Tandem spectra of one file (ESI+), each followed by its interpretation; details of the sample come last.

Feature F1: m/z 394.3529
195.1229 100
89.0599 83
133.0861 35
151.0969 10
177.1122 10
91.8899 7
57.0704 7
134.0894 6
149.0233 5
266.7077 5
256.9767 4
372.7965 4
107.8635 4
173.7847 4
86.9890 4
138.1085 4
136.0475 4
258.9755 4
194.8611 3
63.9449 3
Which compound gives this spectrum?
Peaks explained: 195.1229 C8H19O5+, 151.0969 C6H15O4+, 57.0704 C4H9+. Likely formula C21H44O5 ([M+NH4]+, ion C21H48NO5+). Likely class: Organooxygen compounds. RT = 400 s.
Chance of each structure for C21H44O5 [M+NH4]+: 2-[2-[2-(2-tridecoxyethoxy)ethoxy]ethoxy]ethanol, CCCCCCCCCCCCCOCCOCCOCCOCCO: 13%; 2-[2-[2-(2-tridecan-7-yloxyethoxy)ethoxy]ethoxy]ethanol, CCCCCCC(CCCCCC)OCCOCCOCCOCCO: 6%; CCCCCCCCCCCC(C)OCCOCCOCCOCCO (in silico): 4%; not listed: 77%

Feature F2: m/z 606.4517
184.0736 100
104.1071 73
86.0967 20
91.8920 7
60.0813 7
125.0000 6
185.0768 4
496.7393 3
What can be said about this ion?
Main product ions: 184.0736 C5H15NO4P+, 104.1071 C5H14NO+, 86.0967 C5H12N+. LPC 24:1, C32H64NO7P, [M+H]+; lysophosphatidylcholine by its class-specific fragments. RT = 410 s

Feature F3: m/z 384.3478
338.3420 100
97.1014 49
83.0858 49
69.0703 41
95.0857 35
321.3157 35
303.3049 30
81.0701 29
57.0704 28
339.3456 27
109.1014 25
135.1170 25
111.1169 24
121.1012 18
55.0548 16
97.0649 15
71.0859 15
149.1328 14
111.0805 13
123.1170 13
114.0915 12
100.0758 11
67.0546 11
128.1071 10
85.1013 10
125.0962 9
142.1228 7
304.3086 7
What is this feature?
Fragment formulas: 338.3420 C22H44NO+, 321.3157 C22H41O+, 97.1014 C7H13+, 95.0857 C7H11+, 83.0858 C6H11+, 69.0703 C5H9+. Likely formula C23H45NO3 ([M+H]+, ion C23H46NO3+). RT = 412 s

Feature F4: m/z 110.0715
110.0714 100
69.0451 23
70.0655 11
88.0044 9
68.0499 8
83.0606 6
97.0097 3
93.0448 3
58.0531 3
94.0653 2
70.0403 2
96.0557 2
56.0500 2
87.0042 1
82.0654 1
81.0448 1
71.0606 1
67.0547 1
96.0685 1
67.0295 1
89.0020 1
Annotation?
The ion is C5H8N3+. RT = 418 s

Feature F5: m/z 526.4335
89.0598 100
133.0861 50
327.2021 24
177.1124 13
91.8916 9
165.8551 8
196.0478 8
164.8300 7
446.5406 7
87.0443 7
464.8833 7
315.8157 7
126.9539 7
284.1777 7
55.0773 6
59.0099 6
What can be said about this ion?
Likely formula C27H56O8 ([M+NH4]+, ion C27H60NO8+). Likely class: Organooxygen compounds. RT = 420 s.
Chance of each structure for C27H56O8 [M+NH4]+: CCCCCCCCCCCCCOCCOCCOCCOCCOCCOCCOCCO: 19%; CCCCCCCCCCCC(C)OCCOCCOCCOCCOCCOCCOCCO (in silico): 10%; not listed: 71%

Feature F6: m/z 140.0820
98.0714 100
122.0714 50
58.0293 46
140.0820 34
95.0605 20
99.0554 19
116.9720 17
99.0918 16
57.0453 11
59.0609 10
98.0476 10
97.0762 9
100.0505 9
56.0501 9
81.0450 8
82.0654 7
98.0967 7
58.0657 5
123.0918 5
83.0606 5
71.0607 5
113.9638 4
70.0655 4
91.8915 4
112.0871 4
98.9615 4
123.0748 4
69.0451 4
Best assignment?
The ion is C6H10N3O+. RT = 421 s

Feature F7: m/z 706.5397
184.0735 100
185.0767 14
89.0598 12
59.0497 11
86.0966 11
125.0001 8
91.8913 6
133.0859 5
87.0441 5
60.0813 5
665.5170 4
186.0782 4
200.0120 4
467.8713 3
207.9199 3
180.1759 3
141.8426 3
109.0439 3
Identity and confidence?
Assigned ions: 184.0735 C5H15NO4P+, 86.0966 C5H12N+, 59.0497 C3H7O+. PC 30:0, C38H76NO8P, [M+H]+; phosphatidylcholine by its class-specific fragments. RT = 426 s

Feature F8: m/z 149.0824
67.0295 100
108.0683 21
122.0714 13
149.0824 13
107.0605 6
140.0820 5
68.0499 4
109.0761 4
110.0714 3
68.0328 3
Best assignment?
Fragment formulas: 122.0714 C6H8N3+, 67.0295 C3H3N2+. The ion is C7H9N4+. RT = 430 s

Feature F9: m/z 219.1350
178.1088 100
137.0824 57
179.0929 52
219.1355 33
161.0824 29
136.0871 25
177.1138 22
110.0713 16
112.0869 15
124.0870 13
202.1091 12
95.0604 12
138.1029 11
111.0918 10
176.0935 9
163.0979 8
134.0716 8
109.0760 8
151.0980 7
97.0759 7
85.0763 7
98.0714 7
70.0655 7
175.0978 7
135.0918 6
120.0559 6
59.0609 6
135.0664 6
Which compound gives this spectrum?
The ion is C10H15N6+. RT = 430 s

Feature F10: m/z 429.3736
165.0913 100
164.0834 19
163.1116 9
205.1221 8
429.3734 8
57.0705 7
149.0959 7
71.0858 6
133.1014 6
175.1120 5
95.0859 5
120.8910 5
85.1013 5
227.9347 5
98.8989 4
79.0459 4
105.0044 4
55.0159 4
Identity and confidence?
The ion is C29H49O2+. Likely class: Prenol lipids. RT = 432 s

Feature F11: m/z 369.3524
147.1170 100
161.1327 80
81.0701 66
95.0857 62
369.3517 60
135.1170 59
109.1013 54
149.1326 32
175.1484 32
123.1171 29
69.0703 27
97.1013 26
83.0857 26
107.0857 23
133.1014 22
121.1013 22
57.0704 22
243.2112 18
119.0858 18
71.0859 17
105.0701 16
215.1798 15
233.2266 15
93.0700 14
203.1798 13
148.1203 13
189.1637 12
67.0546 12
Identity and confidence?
The ion is C27H45+. Likely class: Steroids and steroid derivatives. RT = 434 s

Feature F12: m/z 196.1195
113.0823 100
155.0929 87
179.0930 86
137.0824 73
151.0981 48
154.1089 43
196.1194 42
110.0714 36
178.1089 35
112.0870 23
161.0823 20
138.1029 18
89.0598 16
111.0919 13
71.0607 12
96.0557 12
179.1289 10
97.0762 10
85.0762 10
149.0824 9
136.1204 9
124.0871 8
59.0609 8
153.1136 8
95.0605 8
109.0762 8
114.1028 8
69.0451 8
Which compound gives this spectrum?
The ion is C8H14N5O+. RT = 435 s

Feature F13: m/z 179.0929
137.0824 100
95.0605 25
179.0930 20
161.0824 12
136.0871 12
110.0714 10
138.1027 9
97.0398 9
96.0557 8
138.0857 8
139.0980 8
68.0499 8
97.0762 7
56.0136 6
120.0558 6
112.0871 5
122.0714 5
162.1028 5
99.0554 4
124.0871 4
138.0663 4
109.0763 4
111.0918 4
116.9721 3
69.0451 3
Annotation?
The ion is C8H11N4O+. RT = 436 s

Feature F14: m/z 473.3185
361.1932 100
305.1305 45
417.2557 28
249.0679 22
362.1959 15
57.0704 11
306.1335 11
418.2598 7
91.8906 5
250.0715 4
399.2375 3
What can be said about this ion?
Likely formula C29H45O3P ([M+H]+, ion C29H46O3P+). Likely class: Benzene and substituted derivatives. RT = 436 s.
Chance of each structure for C29H45O3P [M+H]+: CC(C)(C)c1ccc(OP(C)(=O)Oc2ccc(C(C)(C)C)cc2C(C)(C)C)c(C(C)(C)C)c1: 25%; bis(2,4-ditert-butylphenyl) methyl phosphite, COP(Oc1ccc(C(C)(C)C)cc1C(C)(C)C)Oc1ccc(C(C)(C)C)cc1C(C)(C)C: 14%; Cc1cc(C(C)(C)C)c(OP(O)Oc2ccc(C(C)(C)C)cc2C(C)(C)C)c(C(C)(C)C)c1: 11%; not listed: 50%

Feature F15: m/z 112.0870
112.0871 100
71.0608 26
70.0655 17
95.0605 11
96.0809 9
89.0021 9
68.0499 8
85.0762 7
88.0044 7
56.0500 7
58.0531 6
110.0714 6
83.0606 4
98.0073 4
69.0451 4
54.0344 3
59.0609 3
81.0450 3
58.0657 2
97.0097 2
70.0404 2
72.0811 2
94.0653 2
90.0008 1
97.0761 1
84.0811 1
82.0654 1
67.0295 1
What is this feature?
Peaks explained: 95.0605 C5H7N2+, 85.0762 C4H9N2+, 71.0608 C3H7N2+, 70.0655 C4H8N+, 68.0499 C4H6N+, 56.0500 C3H6N+. The ion is C5H10N3+. RT = 440 s

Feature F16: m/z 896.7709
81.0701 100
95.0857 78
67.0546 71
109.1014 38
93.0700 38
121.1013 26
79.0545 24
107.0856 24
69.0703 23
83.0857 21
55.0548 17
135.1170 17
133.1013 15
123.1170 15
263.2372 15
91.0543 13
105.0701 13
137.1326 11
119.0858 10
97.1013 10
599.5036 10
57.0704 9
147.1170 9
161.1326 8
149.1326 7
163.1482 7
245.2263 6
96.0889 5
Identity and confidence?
Ion formula probably C57H102NO6+. RT = 442 s

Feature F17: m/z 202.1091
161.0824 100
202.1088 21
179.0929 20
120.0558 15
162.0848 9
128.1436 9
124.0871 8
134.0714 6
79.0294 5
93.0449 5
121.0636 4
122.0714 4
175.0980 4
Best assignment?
Fragment formulas: 161.0824 C8H9N4+, 120.0558 C6H6N3+. The ion is C10H12N5+. RT = 443 s

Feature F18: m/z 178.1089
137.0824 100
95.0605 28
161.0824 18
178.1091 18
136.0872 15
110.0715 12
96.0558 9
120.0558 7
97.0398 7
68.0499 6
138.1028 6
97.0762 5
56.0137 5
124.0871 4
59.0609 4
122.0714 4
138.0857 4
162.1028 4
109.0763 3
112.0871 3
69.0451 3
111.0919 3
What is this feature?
Assigned ions: 137.0824 C6H9N4+, 95.0605 C5H7N2+. The ion is C8H12N5+. RT = 444 s

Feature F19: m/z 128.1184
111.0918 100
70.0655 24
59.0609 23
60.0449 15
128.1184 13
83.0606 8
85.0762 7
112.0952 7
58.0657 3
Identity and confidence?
The ion is C6H14N3+. RT = 444 s.
Chance of each structure for C6H13N3 [M+H]+: 2-(2-methyl-4,5-dihydroimidazol-1-yl)ethanamine, CC1=NCCN1CCN: 10%; not listed: 90%

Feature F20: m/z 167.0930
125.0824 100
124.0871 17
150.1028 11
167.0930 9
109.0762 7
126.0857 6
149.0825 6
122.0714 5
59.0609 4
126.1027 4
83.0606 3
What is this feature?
Assigned ions: 149.0825 C7H9N4+, 125.0824 C5H9N4+, 124.0871 C6H10N3+, 109.0762 C6H9N2+. Likely formula C7H10N4O ([M+H]+, ion C7H11N4O+). Likely class: Organonitrogen compounds. RT = 446 s.
Chance of each structure for C7H10N4O [M+H]+: CC(=O)Nc1nc(C)nc(C)n1 (in silico): 6%; CC(=O)Nc1nnc(C)c(C)n1 (in silico): 5%; N-[6-(methylamino)pyrimidin-4-yl]acetamide, CNc1cc(NC(C)=O)ncn1: 4%; not listed: 85%

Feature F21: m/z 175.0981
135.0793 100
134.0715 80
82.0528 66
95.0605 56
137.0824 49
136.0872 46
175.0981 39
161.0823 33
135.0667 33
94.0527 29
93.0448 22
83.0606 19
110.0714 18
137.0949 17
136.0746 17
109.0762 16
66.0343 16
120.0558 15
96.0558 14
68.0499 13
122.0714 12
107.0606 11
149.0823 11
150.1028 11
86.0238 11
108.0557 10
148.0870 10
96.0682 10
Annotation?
The ion is C9H11N4+. RT = 447 s

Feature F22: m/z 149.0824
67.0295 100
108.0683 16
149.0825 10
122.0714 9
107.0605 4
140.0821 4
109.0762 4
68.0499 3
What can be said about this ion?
The ion is C7H9N4+. RT = 451 s

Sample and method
Source: Mus musculus
Acquired on: Q Exactive
Preparation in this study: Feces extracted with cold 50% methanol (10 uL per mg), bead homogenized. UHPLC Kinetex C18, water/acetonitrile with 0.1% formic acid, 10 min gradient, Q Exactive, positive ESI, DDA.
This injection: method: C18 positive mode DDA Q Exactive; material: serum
Title: Maternal Infant Mouse Antibiotics
Keywords: antibiotics, milk
